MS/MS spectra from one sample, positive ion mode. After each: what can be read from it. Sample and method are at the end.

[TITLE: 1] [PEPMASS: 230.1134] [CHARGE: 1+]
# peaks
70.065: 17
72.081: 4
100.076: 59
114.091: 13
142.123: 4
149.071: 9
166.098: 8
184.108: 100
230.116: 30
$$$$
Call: Fragments: 184.108 C8H14N3O2+, 100.076 C5H10NO+. Ion formula C9H16N3O4+; adduct and structure open. Confidence 0.96. Observed at 0.4 min.

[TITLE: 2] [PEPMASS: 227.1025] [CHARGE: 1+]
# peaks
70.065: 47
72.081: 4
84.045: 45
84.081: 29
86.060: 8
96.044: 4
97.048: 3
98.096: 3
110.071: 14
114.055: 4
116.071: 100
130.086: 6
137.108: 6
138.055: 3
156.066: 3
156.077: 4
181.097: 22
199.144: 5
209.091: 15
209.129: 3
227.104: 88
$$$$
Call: Fragments: 116.071 C5H10NO2+, 70.065 C4H8N+. C10H14N2O4, [M+H]+: PyroGlu-Pro or an isomer (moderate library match). O=C1CCC(C(=O)N2CCCC2C(=O)O)N1 Could also be carbidopa (CC(Cc1ccc(O)c(O)c1)(NN)C(=O)O). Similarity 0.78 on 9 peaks. Observed at 0.4 min.

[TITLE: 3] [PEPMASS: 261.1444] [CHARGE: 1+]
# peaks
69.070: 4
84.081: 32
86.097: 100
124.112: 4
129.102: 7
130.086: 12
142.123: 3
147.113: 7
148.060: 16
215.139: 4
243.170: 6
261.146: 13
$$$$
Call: Diagnostic: 86.097 leucine/isoleucine immonium. Formula C11H20N2O5, ion [M+H]+. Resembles Leu-Glu (O=C(O)C(CCC(=O)O)NC(=O)C(N)CC(C)C) but not peak for peak; possibly an isomer. Compound class: Carboxylic acids and derivatives. Observed at 0.4 min.

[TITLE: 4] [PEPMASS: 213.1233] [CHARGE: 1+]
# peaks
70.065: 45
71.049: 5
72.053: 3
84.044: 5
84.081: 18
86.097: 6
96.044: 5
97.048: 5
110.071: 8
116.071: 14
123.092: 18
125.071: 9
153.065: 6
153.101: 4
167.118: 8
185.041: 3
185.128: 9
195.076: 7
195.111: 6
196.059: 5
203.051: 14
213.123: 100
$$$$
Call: Peaks explained: 185.128 C9H17N2O2+, 125.071 C6H9N2O+, 123.092 C7H11N2+, 116.071 C5H10NO2+, 84.081 C5H10N+, 70.065 C4H8N+. Ion formula C10H17N2O3+; adduct and structure open. Class: Carboxylic acids and derivatives. Confidence 0.99. Observed at 0.4 min.

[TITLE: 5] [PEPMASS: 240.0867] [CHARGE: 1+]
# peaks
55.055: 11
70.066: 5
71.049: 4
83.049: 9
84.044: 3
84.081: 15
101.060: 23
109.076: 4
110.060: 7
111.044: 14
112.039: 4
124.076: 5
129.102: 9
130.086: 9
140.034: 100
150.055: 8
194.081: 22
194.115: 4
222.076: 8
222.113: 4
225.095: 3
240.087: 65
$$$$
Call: Fragments: 194.081 C10H12NO3+, 140.034 C6H6NO3+, 101.060 C5H9O2+. Ion C11H14NO5+, likely [M+H]+ of C11H13NO5; structure open. Confidence 0.93. Observed at 0.4 min.

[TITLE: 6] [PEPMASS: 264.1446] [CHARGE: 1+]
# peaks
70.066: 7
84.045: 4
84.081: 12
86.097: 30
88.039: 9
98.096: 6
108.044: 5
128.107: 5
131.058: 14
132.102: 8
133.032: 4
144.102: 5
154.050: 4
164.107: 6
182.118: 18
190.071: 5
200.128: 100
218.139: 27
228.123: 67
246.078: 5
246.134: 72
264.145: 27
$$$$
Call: Main product ions: 246.134 C11H20NO5+, 228.123 C11H18NO4+, 200.128 C10H18NO3+. Level 3: related to the [M+H]+ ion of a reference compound, CC(C)CC(NC(C=O)C(O)C(O)C(O)CO)C(=O)O, with -CH2O (-30.0106 Da). Ion C11H22NO6+, neutral C11H21NO6. The scaffold is a hypothesis. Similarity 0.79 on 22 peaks. Observed at 0.4 min.

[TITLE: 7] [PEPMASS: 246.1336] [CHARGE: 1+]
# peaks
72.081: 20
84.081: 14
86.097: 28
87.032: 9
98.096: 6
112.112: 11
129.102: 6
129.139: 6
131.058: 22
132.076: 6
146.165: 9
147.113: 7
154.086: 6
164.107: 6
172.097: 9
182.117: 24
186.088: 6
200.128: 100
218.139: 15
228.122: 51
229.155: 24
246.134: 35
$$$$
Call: Fragment formulas: 228.122 C11H18NO4+, 200.128 C10H18NO3+. Ion formula C11H20NO5+; adduct and structure open. Class: Carboxylic acids and derivatives. Confidence 1.00. Observed at 0.4 min.

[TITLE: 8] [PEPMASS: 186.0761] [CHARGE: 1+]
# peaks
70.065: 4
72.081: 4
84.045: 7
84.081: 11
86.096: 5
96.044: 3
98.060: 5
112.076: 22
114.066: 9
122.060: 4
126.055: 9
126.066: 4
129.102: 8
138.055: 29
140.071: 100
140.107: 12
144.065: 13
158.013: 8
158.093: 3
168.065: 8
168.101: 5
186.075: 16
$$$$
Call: Fragments: 144.065 C6H10NO3+, 140.071 C7H10NO2+, 138.055 C7H8NO2+, 126.055 C6H8NO2+, 112.076 C6H10NO+, 84.081 C5H10N+. Ion formula C8H12NO4+; adduct and structure open. Confidence 1.00. Observed at 0.4 min.

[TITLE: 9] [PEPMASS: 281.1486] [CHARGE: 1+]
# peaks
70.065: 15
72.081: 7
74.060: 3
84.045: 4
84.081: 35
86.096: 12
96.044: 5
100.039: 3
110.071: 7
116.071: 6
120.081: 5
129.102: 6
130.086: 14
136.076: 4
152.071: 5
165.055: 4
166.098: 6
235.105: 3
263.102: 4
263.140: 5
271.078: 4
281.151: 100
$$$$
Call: Fragments: 84.081 C5H10N+, 70.065 C4H8N+. Ion formula C14H21N2O4+; adduct and structure open. Class: Carboxylic acids and derivatives. Confidence 0.95. Observed at 0.4 min.

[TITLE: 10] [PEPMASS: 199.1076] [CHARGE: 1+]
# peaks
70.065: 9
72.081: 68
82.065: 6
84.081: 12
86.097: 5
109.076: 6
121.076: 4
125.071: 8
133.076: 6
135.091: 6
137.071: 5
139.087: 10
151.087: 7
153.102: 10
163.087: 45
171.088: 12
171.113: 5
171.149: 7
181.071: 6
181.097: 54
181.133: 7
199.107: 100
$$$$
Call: Assigned ions: 181.097 C9H13N2O2+, 163.087 C9H11N2O+, 72.081 C4H10N+. Ion formula C9H15N2O3+; adduct and structure open. Confidence 0.99. Observed at 0.4 min.

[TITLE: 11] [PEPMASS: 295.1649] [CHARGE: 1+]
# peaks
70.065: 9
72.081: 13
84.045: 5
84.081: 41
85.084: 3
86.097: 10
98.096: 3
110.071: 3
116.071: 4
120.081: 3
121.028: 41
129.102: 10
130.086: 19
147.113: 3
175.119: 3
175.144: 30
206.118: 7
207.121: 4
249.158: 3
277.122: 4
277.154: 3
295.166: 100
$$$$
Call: Assigned ions: 175.144 C8H19N2O2+, 130.086 C6H12NO2+, 121.028 C7H5O2+, 84.081 C5H10N+. Ion formula C15H23N2O4+; adduct and structure open. Confidence 0.99. Observed at 0.5 min.

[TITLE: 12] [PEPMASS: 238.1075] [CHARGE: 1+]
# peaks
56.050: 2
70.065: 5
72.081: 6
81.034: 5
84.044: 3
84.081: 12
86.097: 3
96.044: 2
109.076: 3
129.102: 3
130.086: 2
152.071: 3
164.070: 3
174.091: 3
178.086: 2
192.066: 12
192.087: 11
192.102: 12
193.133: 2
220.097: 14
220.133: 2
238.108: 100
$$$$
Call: Assigned ions: 220.097 C12H14NO3+, 84.081 C5H10N+. Ion formula C12H16NO4+; adduct and structure open. Confidence 0.98. Observed at 0.5 min.

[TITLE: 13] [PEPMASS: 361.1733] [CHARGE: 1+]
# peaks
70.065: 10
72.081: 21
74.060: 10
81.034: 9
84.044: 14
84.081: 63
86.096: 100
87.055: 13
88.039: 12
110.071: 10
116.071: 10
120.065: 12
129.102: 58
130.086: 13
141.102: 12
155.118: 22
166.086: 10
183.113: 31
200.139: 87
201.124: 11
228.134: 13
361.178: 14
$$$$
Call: Peaks explained: 200.139 C9H18N3O2+, 86.096 C5H12N+. Ion C14H25N4O7+, likely [M+H]+ of C14H24N4O7; structure open. Confidence 0.91. Observed at 0.5 min.

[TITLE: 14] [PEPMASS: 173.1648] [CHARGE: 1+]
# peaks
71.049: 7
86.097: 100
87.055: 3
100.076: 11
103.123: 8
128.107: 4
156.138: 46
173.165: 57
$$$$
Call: Fragments: 156.138 C9H18NO+, 128.107 C7H14NO+, 103.123 C5H15N2+, 100.076 C5H10NO+, 86.097 C5H12N+, 71.049 C4H7O+. Ion C9H21N2O+, likely [M+H]+ of C9H20N2O; structure open. Class: Carboximidic acids and derivatives. Confidence 0.99. Observed at 0.5 min.
Candidates for C9H20N2O [M+H]+, with the chance of each: N-(5-aminopentyl)butanamide, CCCC(=O)NCCCCCN (in silico) 11%; N-(5-aminopentyl)-2-methylpropanamide, CC(C)C(=O)NCCCCCN 5%; other 84%

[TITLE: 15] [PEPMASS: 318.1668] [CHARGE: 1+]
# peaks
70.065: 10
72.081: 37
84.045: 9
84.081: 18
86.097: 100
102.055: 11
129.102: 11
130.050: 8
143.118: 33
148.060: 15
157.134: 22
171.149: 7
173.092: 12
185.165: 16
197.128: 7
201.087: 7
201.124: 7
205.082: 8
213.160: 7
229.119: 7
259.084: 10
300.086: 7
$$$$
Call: Ion C13H24N3O6+, likely [M+H]+ of C13H23N3O6; structure open. Class: Polypeptides. Confidence 0.97. Observed at 0.5 min.

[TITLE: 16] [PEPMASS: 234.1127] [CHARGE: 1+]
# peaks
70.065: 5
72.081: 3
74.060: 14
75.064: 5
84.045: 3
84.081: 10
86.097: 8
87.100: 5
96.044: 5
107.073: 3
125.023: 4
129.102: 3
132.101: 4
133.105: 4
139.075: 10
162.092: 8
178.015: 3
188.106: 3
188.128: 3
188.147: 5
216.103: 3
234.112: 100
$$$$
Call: Fragment formulas: 139.075 C8H11O2+, 86.097 C5H12N+, 84.081 C5H10N+, 74.060 C3H8NO+. Ion formula C13H16NO3+; adduct and structure open. Confidence 0.94. Observed at 0.5 min.

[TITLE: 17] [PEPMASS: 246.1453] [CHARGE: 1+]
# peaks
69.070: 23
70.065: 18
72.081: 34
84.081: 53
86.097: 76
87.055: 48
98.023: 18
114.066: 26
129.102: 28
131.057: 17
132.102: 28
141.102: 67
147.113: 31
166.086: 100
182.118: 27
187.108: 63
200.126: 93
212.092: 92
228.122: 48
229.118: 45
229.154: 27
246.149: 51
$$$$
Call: Peaks explained: 187.108 C8H15N2O3+, 166.086 C9H12NO2+, 141.102 C7H13N2O+, 87.055 C3H7N2O+, 86.097 C5H12N+, 84.081 C5H10N+. Ion C10H20N3O4+, likely [M+H]+ of C10H19N3O4; structure open. Class: Carboxylic acids and derivatives. Confidence 0.98. Observed at 0.5 min.

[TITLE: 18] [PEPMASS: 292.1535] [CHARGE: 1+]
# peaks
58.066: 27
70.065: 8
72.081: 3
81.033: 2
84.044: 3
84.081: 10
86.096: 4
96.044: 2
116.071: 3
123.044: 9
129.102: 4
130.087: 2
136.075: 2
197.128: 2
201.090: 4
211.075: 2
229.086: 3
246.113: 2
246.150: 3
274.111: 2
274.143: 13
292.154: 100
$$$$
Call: Fragment formulas: 274.143 C16H20NO3+, 84.081 C5H10N+, 58.066 C3H8N+. C16H22NO4+ fits the precursor and fragments; [M+H]+ of C16H21NO4. Structure not assigned. Observed at 0.5 min.

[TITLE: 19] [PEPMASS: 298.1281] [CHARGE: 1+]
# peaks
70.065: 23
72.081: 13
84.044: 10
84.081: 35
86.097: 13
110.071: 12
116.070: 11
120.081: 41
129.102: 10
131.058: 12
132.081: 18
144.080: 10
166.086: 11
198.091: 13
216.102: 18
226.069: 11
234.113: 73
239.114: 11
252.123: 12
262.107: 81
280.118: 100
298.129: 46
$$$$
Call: Assigned ions: 280.118 C14H18NO5+, 262.107 C14H16NO4+, 234.113 C13H16NO3+, 120.081 C8H10N+. Ion C14H20NO6+, likely [M+H]+ of C14H19NO6; structure open. Class: Carboxylic acids and derivatives. Confidence 0.93. Observed at 0.5 min.
Candidates for C14H19NO6 [M+H]+, with the chance of each: O=C(O)C(Cc1ccccc1)NCC1(O)OCC(O)C1O 24%; O=C(O)C(Cc1ccccc1)NCC(=O)C(O)C(O)CO 19%; other 57%

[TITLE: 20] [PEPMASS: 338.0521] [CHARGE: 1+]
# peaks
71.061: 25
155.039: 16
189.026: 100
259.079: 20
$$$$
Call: Assigned ions: 259.079 C8H15N6S2+, 189.026 C5H9N4S2+, 155.039 C5H7N4S+, 71.061 C3H7N2+. C8H15N7O2S3, seen as [M+H]+; assigned to famotidine, NC(N)=Nc1nc(CSCCC(N)=NS(N)(=O)=O)cs1. Class: Azoles. Confidence 0.95. Observed at 0.6 min.
Candidates for C8H15N7O2S3 [M+H]+, with the chance of each: famotidine, NC(N)=Nc1nc(CSCCC(N)=NS(N)(=O)=O)cs1 95%; other 5%

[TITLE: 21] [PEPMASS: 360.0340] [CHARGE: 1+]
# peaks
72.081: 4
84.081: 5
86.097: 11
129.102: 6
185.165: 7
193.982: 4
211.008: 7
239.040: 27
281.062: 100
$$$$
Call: [M+Na]+ of famotidine (C8H15N7O2S3); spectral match. NC(N)=Nc1nc(CSCCC(N)=NS(N)(=O)=O)cs1. (Organoheterocyclic compounds / Azoles). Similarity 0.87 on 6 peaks. Observed at 0.6 min.

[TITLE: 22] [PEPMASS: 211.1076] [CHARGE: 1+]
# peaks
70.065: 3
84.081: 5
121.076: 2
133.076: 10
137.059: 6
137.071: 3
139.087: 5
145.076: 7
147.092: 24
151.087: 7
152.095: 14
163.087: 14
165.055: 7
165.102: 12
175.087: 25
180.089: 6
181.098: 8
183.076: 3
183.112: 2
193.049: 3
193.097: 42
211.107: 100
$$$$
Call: Ion C10H15N2O3+, likely [M+H]+ of C10H14N2O3; structure open. Confidence 0.86. Observed at 0.6 min.

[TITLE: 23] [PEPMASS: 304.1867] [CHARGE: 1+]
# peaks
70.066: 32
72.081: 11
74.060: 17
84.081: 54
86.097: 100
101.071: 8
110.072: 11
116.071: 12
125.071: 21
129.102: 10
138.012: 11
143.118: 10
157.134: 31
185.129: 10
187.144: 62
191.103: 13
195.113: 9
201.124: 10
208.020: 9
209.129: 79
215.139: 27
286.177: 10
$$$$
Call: Main product ions: 209.129 C11H17N2O2+, 187.144 C9H19N2O2+, 157.134 C8H17N2O+, 86.097 C5H12N+, 84.081 C5H10N+, 70.066 C4H8N+. Ion C13H26N3O5+, likely [M+H]+ of C13H25N3O5; structure open. Class: Polypeptides. Confidence 0.91. Observed at 0.6 min.
Candidates for C13H25N3O5 [M+H]+, with the chance of each: Ile-Ala-Thr, CCC(C)C(N)C(=O)NC(C)C(=O)NC(C(=O)O)C(C)O 22%; Leu-Ala-Thr, CC(C)CC(N)C(=O)NC(C)C(=O)NC(C(=O)O)C(C)O 6%; other 72%

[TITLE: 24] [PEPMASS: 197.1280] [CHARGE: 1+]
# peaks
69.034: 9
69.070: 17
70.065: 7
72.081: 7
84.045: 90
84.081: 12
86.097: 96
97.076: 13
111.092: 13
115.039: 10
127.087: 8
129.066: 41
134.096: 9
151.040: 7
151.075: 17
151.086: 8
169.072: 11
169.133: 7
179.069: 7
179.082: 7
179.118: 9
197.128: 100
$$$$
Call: Ion formula C10H17N2O2+; adduct and structure open. Confidence 1.00. Observed at 0.6 min.
Candidates, with the chance of each: Fasoracetam, O=C1CCC(C(=O)N2CCCCC2)N1 as [M+H]+ 30%; 4-amino-5-(cyclopentylamino)-5-oxopentanoic acid, NC(CCC(=O)O)C(=O)NC1CCCC1 as [M+H-H2O]+ 3%; other 67%

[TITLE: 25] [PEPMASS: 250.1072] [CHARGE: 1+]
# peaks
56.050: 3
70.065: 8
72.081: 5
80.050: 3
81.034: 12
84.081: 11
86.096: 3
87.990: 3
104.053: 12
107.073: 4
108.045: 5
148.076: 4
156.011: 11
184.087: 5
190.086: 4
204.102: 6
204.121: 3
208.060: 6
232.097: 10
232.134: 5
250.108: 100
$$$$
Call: Assigned ions: 232.097 C13H14NO3+, 84.081 C5H10N+, 81.034 C5H5O+, 70.065 C4H8N+. Ion formula C13H16NO4+; adduct and structure open. Confidence 0.95. Observed at 0.6 min.

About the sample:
Organism: Homo sapiens
Acquired on: Q Exactive
Study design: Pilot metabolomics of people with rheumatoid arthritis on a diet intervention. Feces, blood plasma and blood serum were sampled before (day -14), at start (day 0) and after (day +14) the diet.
Clinical group: rheumatoid arthritis
Treatment: Rox diet
Time: 14 days before diet
Material: feces
Study: Pilot Data - Human Rheumatoid arthritis
